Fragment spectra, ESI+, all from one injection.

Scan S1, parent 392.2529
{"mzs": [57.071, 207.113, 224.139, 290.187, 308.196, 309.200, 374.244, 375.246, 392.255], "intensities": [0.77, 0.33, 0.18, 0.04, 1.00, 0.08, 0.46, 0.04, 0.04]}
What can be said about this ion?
Best ion formula, uncertain: C21H34N3O4+. Retention time: 1513 s.
Fragment ions: 392.255 precursor; 374.244 C21H32N3O3+ (H2O lost); 308.196 C16H26N3O3+ (C5H8O lost); 290.187 C16H24N3O2+; 224.139 C11H18N3O2+; 207.113 C11H15N2O2+; 57.071 C4H9+

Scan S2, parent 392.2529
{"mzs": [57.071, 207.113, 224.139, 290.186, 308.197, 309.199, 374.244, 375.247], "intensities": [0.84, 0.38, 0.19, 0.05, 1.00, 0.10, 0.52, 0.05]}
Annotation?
Best ion formula, uncertain: C21H34N3O4+. Retention time: 1512 s.
Fragment ions: 374.244 C21H32N3O3+ (H2O lost); 308.197 C16H26N3O3+ (C5H8O lost); 290.186 C16H24N3O2+; 224.139 C11H18N3O2+; 207.113 C11H15N2O2+; 57.071 C4H9+

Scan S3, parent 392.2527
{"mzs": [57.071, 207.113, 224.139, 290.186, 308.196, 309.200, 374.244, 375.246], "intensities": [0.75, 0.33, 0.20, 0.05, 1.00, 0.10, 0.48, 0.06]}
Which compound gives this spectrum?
Best ion formula, uncertain: C21H34N3O4+. Retention time: 1515 s.
Fragment ions: 374.244 C21H32N3O3+ (H2O lost); 308.196 C16H26N3O3+ (C5H8O lost); 290.186 C16H24N3O2+; 224.139 C11H18N3O2+; 207.113 C11H15N2O2+; 57.071 C4H9+

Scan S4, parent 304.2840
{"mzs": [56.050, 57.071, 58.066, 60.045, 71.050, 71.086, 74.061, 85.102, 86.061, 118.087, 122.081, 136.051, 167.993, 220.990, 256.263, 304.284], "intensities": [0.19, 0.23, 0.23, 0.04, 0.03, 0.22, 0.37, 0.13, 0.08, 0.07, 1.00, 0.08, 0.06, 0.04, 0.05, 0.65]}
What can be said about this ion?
Ion formula C17H38NO3+; adduct and structure open. Retention time: 1444 s.
Fragment ions: 304.284 precursor; 256.263 C16H34NO+ (CH4O2 lost); 122.081 C4H12NO3+; 118.087 C5H12NO2+; 86.061 C4H8NO+; 85.102 C6H13+; 74.061 C3H8NO+; 71.086 C5H11+; 58.066 C3H8N+; 57.071 C4H9+; 56.050 C3H6N+

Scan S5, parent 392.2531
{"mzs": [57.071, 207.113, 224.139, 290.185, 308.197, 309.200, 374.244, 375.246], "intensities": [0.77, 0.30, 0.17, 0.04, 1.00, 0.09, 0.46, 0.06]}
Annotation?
Best ion formula, uncertain: C21H34N3O4+. Retention time: 1507 s.
Fragment ions: 374.244 C21H32N3O3+ (H2O lost); 308.197 C16H26N3O3+ (C5H8O lost); 224.139 C11H18N3O2+; 207.113 C11H15N2O2+; 57.071 C4H9+

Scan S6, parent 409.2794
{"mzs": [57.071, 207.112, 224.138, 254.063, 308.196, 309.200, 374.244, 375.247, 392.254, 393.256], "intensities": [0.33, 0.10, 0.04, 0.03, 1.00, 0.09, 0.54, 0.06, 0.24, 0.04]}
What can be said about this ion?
Best ion formula, uncertain: C21H37N4O4+. Retention time: 1511 s.
Fragment ions: 392.254 C21H34N3O4+ (NH3 lost); 374.244 C21H32N3O3+ (H2O + NH3 lost); 308.196 C16H26N3O3+; 207.112 C11H15N2O2+; 57.071 C4H9+

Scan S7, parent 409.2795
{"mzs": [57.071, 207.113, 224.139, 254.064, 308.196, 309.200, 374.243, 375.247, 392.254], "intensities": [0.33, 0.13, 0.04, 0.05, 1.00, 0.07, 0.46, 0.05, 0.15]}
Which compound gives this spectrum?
Best ion formula, uncertain: C21H37N4O4+. Retention time: 1508 s.
Fragment ions: 392.254 C21H34N3O4+ (NH3 lost); 374.243 C21H32N3O3+ (H2O + NH3 lost); 308.196 C16H26N3O3+; 224.139 C11H18N3O2+; 207.113 C11H15N2O2+; 57.071 C4H9+

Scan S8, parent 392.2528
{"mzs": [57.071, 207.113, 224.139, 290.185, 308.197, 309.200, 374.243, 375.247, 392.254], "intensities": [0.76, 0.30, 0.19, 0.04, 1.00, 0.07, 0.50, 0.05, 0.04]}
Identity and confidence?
Best ion formula, uncertain: C21H34N3O4+. Retention time: 1515 s.
Fragment ions: 392.254 precursor; 374.243 C21H32N3O3+ (H2O lost); 308.197 C16H26N3O3+ (C5H8O lost); 224.139 C11H18N3O2+; 207.113 C11H15N2O2+; 57.071 C4H9+

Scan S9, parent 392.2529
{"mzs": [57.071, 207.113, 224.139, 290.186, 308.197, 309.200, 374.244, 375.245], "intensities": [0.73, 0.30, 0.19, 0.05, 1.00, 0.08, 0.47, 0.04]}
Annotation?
Best ion formula, uncertain: C21H34N3O4+. Retention time: 1504 s.
Fragment ions: 374.244 C21H32N3O3+ (H2O lost); 308.197 C16H26N3O3+ (C5H8O lost); 290.186 C16H24N3O2+; 224.139 C11H18N3O2+; 207.113 C11H15N2O2+; 57.071 C4H9+

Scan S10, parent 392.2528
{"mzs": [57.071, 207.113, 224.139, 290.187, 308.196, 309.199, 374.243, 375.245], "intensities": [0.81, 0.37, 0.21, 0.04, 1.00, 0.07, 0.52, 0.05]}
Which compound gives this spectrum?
Best ion formula, uncertain: C21H34N3O4+. Retention time: 1514 s.
Fragment ions: 374.243 C21H32N3O3+ (H2O lost); 308.196 C16H26N3O3+ (C5H8O lost); 290.187 C16H24N3O2+; 224.139 C11H18N3O2+; 207.113 C11H15N2O2+; 57.071 C4H9+

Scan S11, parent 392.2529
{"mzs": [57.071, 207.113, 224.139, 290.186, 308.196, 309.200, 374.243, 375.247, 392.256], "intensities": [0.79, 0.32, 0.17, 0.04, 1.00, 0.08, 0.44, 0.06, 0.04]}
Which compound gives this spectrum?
Best ion formula, uncertain: C21H34N3O4+. Retention time: 1513 s.
Fragment ions: 392.256 precursor; 374.243 C21H32N3O3+ (H2O lost); 308.196 C16H26N3O3+ (C5H8O lost); 224.139 C11H18N3O2+; 207.113 C11H15N2O2+; 57.071 C4H9+

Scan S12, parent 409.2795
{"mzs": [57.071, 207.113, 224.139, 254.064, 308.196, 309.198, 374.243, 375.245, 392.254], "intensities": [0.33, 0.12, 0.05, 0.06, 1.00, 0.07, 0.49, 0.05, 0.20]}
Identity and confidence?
Best ion formula, uncertain: C21H37N4O4+. Retention time: 1510 s.
Fragment ions: 392.254 C21H34N3O4+ (NH3 lost); 374.243 C21H32N3O3+ (H2O + NH3 lost); 308.196 C16H26N3O3+; 207.113 C11H15N2O2+; 57.071 C4H9+

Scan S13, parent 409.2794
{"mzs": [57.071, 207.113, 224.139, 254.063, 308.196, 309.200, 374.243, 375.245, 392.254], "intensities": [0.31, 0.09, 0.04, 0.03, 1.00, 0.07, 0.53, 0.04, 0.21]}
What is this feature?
Best ion formula, uncertain: C21H37N4O4+. Retention time: 1512 s.
Fragment ions: 392.254 C21H34N3O4+ (NH3 lost); 374.243 C21H32N3O3+ (H2O + NH3 lost); 308.196 C16H26N3O3+; 207.113 C11H15N2O2+; 57.071 C4H9+

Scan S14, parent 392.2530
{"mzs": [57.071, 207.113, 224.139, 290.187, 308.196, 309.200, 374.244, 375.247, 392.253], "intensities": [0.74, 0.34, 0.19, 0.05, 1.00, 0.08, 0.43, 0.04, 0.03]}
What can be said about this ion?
Best ion formula, uncertain: C21H34N3O4+. Retention time: 1505 s.
Fragment ions: 392.253 precursor; 374.244 C21H32N3O3+ (H2O lost); 308.196 C16H26N3O3+ (C5H8O lost); 290.187 C16H24N3O2+; 224.139 C11H18N3O2+; 207.113 C11H15N2O2+; 57.071 C4H9+

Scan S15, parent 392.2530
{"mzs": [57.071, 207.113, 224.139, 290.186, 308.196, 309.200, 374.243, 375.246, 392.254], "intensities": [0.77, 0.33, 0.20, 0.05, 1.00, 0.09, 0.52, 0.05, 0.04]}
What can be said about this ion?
Best ion formula, uncertain: C21H34N3O4+. Retention time: 1509 s.
Fragment ions: 392.254 precursor; 374.243 C21H32N3O3+ (H2O lost); 308.196 C16H26N3O3+ (C5H8O lost); 290.186 C16H24N3O2+; 224.139 C11H18N3O2+; 207.113 C11H15N2O2+; 57.071 C4H9+

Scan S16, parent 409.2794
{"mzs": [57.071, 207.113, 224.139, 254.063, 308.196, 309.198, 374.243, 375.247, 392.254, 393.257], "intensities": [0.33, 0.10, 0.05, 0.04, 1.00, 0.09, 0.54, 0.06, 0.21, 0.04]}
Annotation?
Best ion formula, uncertain: C21H37N4O4+. Retention time: 1512 s.
Fragment ions: 392.254 C21H34N3O4+ (NH3 lost); 374.243 C21H32N3O3+ (H2O + NH3 lost); 308.196 C16H26N3O3+; 224.139 C11H18N3O2+; 207.113 C11H15N2O2+; 57.071 C4H9+

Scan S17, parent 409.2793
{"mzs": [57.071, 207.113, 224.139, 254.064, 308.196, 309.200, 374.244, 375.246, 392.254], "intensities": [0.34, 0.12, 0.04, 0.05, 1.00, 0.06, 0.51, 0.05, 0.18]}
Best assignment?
Best ion formula, uncertain: C21H37N4O4+. Retention time: 1507 s.
Fragment ions: 392.254 C21H34N3O4+ (NH3 lost); 374.244 C21H32N3O3+ (H2O + NH3 lost); 308.196 C16H26N3O3+; 224.139 C11H18N3O2+; 207.113 C11H15N2O2+; 57.071 C4H9+

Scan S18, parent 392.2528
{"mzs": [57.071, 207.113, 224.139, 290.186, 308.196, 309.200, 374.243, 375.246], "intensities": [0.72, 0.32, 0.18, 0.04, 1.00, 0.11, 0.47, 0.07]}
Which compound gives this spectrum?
Best ion formula, uncertain: C21H34N3O4+. Retention time: 1506 s.
Fragment ions: 374.243 C21H32N3O3+ (H2O lost); 308.196 C16H26N3O3+ (C5H8O lost); 224.139 C11H18N3O2+; 207.113 C11H15N2O2+; 57.071 C4H9+

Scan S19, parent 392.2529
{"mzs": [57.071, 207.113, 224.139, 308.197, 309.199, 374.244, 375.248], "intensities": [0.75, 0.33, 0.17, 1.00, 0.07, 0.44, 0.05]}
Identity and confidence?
Best ion formula, uncertain: C21H34N3O4+. Retention time: 1511 s.
Fragment ions: 374.244 C21H32N3O3+ (H2O lost); 308.197 C16H26N3O3+ (C5H8O lost); 224.139 C11H18N3O2+; 207.113 C11H15N2O2+; 57.071 C4H9+

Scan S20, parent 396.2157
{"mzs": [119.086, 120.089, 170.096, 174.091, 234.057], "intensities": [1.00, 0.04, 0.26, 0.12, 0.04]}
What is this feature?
Best ion formula, uncertain: C24H30NO4+. Retention time: 1472 s.
Fragment ions: 174.091 C11H12NO+; 170.096 C12H12N+; 119.086 C9H11+

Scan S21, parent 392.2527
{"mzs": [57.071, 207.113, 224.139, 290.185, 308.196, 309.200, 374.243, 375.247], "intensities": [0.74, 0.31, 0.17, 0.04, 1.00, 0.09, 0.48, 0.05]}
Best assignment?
Ion C21H34N3O4+, likely [M+H]+ of C21H33N3O4; structure open. Retention time: 1503 s.
Chance of each structure for C21H33N3O4 [M+H]+: CC(C)(C)C(=O)Nc1cc(NC(=O)C(C)(C)C)c(O)c(NC(=O)C(C)(C)C)c1 (in silico), p=19%; something else, p=81%
Fragment ions: 374.243 C21H32N3O3+ (H2O lost); 308.196 C16H26N3O3+ (C5H8O lost); 224.139 C11H18N3O2+; 207.113 C11H15N2O2+; 57.071 C4H9+

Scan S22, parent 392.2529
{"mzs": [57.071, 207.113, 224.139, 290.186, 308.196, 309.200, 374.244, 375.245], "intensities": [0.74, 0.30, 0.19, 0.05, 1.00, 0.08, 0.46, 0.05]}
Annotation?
Best ion formula, uncertain: C21H34N3O4+. Retention time: 1509 s.
Fragment ions: 374.244 C21H32N3O3+ (H2O lost); 308.196 C16H26N3O3+ (C5H8O lost); 290.186 C16H24N3O2+; 224.139 C11H18N3O2+; 207.113 C11H15N2O2+; 57.071 C4H9+

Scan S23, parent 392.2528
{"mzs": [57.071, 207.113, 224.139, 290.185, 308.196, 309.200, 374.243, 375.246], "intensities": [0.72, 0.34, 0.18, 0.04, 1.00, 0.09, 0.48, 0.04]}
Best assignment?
Best ion formula, uncertain: C21H34N3O4+. Retention time: 1508 s.
Fragment ions: 374.243 C21H32N3O3+ (H2O lost); 308.196 C16H26N3O3+ (C5H8O lost); 224.139 C11H18N3O2+; 207.113 C11H15N2O2+; 57.071 C4H9+

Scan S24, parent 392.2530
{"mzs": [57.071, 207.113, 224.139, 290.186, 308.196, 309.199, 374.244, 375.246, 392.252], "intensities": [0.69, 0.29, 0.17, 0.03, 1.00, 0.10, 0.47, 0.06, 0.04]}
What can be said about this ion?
Best ion formula, uncertain: C21H34N3O4+. Retention time: 1507 s.
Fragment ions: 392.252 precursor; 374.244 C21H32N3O3+ (H2O lost); 308.196 C16H26N3O3+ (C5H8O lost); 224.139 C11H18N3O2+; 207.113 C11H15N2O2+; 57.071 C4H9+

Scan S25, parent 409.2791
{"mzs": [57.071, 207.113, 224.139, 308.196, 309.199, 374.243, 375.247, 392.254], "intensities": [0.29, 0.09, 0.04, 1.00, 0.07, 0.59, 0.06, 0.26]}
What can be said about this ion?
Best ion formula, uncertain: C21H37N4O4+. Retention time: 1514 s.
Fragment ions: 392.254 C21H34N3O4+ (NH3 lost); 374.243 C21H32N3O3+ (H2O + NH3 lost); 308.196 C16H26N3O3+; 207.113 C11H15N2O2+; 57.071 C4H9+

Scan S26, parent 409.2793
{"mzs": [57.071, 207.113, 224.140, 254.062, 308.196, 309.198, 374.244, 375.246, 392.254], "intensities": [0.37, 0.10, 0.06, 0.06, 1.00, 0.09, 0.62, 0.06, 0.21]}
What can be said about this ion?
Best ion formula, uncertain: C21H37N4O4+. Retention time: 1513 s.
Fragment ions: 392.254 C21H34N3O4+ (NH3 lost); 374.244 C21H32N3O3+ (H2O + NH3 lost); 308.196 C16H26N3O3+; 224.140 C11H18N3O2+; 207.113 C11H15N2O2+; 57.071 C4H9+

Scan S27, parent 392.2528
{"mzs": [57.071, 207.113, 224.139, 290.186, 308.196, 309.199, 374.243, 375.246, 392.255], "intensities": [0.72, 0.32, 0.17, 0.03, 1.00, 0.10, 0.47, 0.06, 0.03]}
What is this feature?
Best ion formula, uncertain: C21H34N3O4+. Retention time: 1505 s.
Fragment ions: 392.255 precursor; 374.243 C21H32N3O3+ (H2O lost); 308.196 C16H26N3O3+ (C5H8O lost); 224.139 C11H18N3O2+; 207.113 C11H15N2O2+; 57.071 C4H9+

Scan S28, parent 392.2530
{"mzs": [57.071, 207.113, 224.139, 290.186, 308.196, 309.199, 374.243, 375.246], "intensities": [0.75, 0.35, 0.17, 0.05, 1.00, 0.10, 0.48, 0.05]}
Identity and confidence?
Best ion formula, uncertain: C21H34N3O4+. Retention time: 1510 s.
Fragment ions: 374.243 C21H32N3O3+ (H2O lost); 308.196 C16H26N3O3+ (C5H8O lost); 290.186 C16H24N3O2+; 224.139 C11H18N3O2+; 207.113 C11H15N2O2+; 57.071 C4H9+

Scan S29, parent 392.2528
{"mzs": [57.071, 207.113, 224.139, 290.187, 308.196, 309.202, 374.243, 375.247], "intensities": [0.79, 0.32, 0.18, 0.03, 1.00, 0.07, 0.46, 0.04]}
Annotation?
Best ion formula, uncertain: C21H34N3O4+. Retention time: 1511 s.
Fragment ions: 374.243 C21H32N3O3+ (H2O lost); 308.196 C16H26N3O3+ (C5H8O lost); 224.139 C11H18N3O2+; 207.113 C11H15N2O2+; 57.071 C4H9+

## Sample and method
Source given for the study: environmental samples
Study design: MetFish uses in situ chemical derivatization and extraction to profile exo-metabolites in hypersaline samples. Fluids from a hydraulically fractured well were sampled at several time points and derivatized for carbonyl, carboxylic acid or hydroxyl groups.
Method: carboxylic derivatization
Dataset: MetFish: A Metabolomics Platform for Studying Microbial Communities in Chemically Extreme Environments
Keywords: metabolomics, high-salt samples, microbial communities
